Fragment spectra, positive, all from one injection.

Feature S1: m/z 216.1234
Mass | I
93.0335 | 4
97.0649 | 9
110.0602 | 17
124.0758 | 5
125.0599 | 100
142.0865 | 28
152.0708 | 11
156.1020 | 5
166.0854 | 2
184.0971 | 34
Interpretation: Ion formula C10H18NO4+; adduct and structure open. Estimated probability 1.00. It comes off at 4.3 min.
Fragment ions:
97.0649 C6H9O+
110.0602 C6H8NO+
124.0758 C7H10NO+ (C3H8O3 lost)
125.0599 C7H9O2+ (C3H9NO2 lost)
142.0865 C7H12NO2+ (C3H6O2 lost)
152.0708 C8H10NO2+ (C2H8O2 lost)
156.1020 C8H14NO2+ (C2H4O2 lost)
184.0971 C9H14NO3+ (CH4O lost)

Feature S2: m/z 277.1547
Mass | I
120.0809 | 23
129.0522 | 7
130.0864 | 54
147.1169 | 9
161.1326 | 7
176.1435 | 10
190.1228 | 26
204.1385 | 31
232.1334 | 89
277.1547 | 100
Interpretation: Ion C15H21N2O3+, likely [M+H]+ of C15H20N2O3; structure open. Estimated probability 0.87. It comes off at 4.3 min.
Fragment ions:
120.0809 C8H10N+
130.0864 C6H12NO2+
147.1169 C11H15+
161.1326 C12H17+
176.1435 C12H18N+
190.1228 C12H16NO+ (C3H5NO2 lost)
204.1385 C13H18NO+ (C2H3NO2 lost)
232.1334 C14H18NO2+ (CH3NO lost)
277.1547 C15H21N2O3+ precursor

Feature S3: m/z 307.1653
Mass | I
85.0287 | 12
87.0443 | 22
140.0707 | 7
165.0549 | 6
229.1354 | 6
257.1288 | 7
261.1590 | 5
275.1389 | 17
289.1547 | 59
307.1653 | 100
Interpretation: Ion formula C16H23N2O4+; adduct and structure open. Estimated probability 0.98. It comes off at 4.3 min.
Fragment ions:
85.0287 C4H5O2+
87.0443 C4H7O2+
140.0707 C7H10NO2+
165.0549 C9H9O3+
257.1288 C15H17N2O2+ (CH6O2 lost)
275.1389 C15H19N2O3+ (CH4O lost)
289.1547 C16H21N2O3+ (H2O lost)
307.1653 C16H23N2O4+ precursor

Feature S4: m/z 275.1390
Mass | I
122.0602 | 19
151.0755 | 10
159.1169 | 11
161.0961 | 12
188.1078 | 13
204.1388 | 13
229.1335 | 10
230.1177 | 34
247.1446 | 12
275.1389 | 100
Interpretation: Ion formula C15H19N2O3+; adduct and structure open. Estimated probability 1.00. It comes off at 4.3 min.
Fragment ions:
122.0602 C7H8NO+
151.0755 C9H11O2+
159.1169 C12H15+
161.0961 C11H13O+
188.1078 C12H14NO+ (C3H5NO2 lost)
204.1388 C13H18NO+ (C2HNO2 lost)
229.1335 C14H17N2O+ (CH2O2 lost)
230.1177 C14H16NO2+ (CH3NO lost)
247.1446 C14H19N2O2+ (CO lost)
275.1389 C15H19N2O3+ precursor

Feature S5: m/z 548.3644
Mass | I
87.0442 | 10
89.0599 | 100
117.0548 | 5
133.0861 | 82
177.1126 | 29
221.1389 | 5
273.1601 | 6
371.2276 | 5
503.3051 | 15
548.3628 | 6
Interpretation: Ion C24H54NO12+, likely [M+NH4]+ of C24H50O12; structure open. Likely class: Organooxygen compounds. Estimated probability 0.93. It comes off at 4.3 min.
Fragment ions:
87.0442 C4H7O2+
89.0599 C4H9O2+
117.0548 C5H9O3+
133.0861 C6H13O3+
177.1126 C8H17O4+
221.1389 C10H21O5+
371.2276 C16H35O9+
548.3628 C24H54NO12+ precursor
Structure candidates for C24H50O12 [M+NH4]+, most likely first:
CCOCCOCCOCCOCCOCCOCCOCCOCCOCCOCCOCCO (in silico) 0.13
something else 0.87

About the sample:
Source given for the study: environmental samples
Mass spectrometer: Q Exactive
Preparation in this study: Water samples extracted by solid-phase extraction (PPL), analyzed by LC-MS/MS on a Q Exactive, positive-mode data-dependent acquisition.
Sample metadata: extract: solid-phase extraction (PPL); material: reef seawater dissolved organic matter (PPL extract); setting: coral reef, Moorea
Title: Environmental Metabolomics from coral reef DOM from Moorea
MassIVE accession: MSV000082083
